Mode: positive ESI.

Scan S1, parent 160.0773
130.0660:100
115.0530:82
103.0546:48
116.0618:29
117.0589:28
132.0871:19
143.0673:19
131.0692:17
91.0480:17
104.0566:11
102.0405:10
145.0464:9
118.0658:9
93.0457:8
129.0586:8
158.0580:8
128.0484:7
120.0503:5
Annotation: The ion is C10H10NO+. RT 199 s.
Peak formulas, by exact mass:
- m/z 130.0660 C9H8N+
- m/z 128.0484 C9H6N+
- m/z 115.0530 C9H7+
- m/z 103.0546 C8H7+
Possible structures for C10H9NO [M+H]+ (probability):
- quinolin-4-ylmethanol, OCc1ccnc2ccccc12 (0.07)
- 5-aminonaphthalen-1-ol, Nc1cccc2c(O)cccc12 (0.06)
- 4-aminonaphthalen-1-ol, Nc1ccc(O)c2ccccc12 (0.05)
- other (0.82)

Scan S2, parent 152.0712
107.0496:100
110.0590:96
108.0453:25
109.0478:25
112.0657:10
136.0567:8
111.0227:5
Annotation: Ion C8H10NO2+, likely [M+H]+ of C8H9NO2; structure open. RT 248 s.
Peak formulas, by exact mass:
- m/z 110.0590 C6H8NO+
- m/z 108.0453 C6H6NO+
- m/z 107.0496 C7H7O+
Possible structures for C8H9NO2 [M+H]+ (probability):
- 2-(4-aminooxyphenyl)acetaldehyde, NOc1ccc(CC=O)cc1 (0.10)
- Acetaminophen, CC(=O)Nc1ccc(O)cc1 (0.06)
- other (0.84)

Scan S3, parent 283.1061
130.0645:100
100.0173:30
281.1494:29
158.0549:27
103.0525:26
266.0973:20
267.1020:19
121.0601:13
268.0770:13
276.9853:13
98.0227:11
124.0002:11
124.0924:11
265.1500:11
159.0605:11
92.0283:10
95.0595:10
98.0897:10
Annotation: cyclo(tyrosyl-prolyl), O=C1NC(Cc2ccc(O)cc2)C(=O)N2CCCC12 or a close isomer (C14H16N2O3, [M+Na]+). Likely class: Carboxylic acids and derivatives. Another ion of the same compound would help confirm this. RT 320 s.
Peak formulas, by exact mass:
- m/z 130.0645 C9H8N+
- m/z 124.0002 C3H3NNaO3+
- m/z 98.0227 C4H4NO2+
- m/z 95.0595 C5H7N2+

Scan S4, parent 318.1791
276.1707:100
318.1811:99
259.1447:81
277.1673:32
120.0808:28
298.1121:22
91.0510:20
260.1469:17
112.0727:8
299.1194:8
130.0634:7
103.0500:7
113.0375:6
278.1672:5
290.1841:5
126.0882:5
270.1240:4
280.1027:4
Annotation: Ion C17H24N3O3+, likely [M+H]+ of C17H23N3O3; structure open. RT 430 s.
Peak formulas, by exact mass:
- m/z 318.1811 C17H24N3O3+ (precursor)
- m/z 290.1841 C16H24N3O2+
- m/z 276.1707 C15H22N3O2+
- m/z 270.1240 C15H16N3O2+
- m/z 259.1447 C15H19N2O2+
- m/z 130.0634 C9H8N+
- m/z 120.0808 C8H10N+
- m/z 113.0375 C9H5+
- m/z 103.0500 C3H7N2O2+
- m/z 91.0510 C2H7N2O2+
Possible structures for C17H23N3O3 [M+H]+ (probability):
- CC(=O)NCCCCC1NC(=O)C(Cc2ccccc2)NC1=O (in silico) (0.17)
- other (0.83)

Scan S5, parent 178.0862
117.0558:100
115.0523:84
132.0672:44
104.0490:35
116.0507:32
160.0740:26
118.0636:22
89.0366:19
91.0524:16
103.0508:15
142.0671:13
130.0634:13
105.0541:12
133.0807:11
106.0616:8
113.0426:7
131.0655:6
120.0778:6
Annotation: Ion C10H12NO2+, likely [M+H]+ of C10H11NO2; structure open. RT 456 s.
Peak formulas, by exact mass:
- m/z 160.0740 C10H10NO+
- m/z 130.0634 C9H8N+
- m/z 118.0636 C8H8N+
- m/z 116.0507 C8H6N+
- m/z 115.0523 C9H7+
- m/z 104.0490 C7H6N+
- m/z 91.0524 C7H7+
- m/z 89.0366 C7H5+

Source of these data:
Source: Bacteria (unidentified marine isolate)
Instrument: micrOTOF-Q II
Insecticidal activity class: C
Medium: A1 liquid medium
Method: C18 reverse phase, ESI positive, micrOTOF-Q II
Material: bacterial culture extract
Extract: ethyl acetate
Project: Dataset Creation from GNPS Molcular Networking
Tags: Marine, Bacteria
Accession: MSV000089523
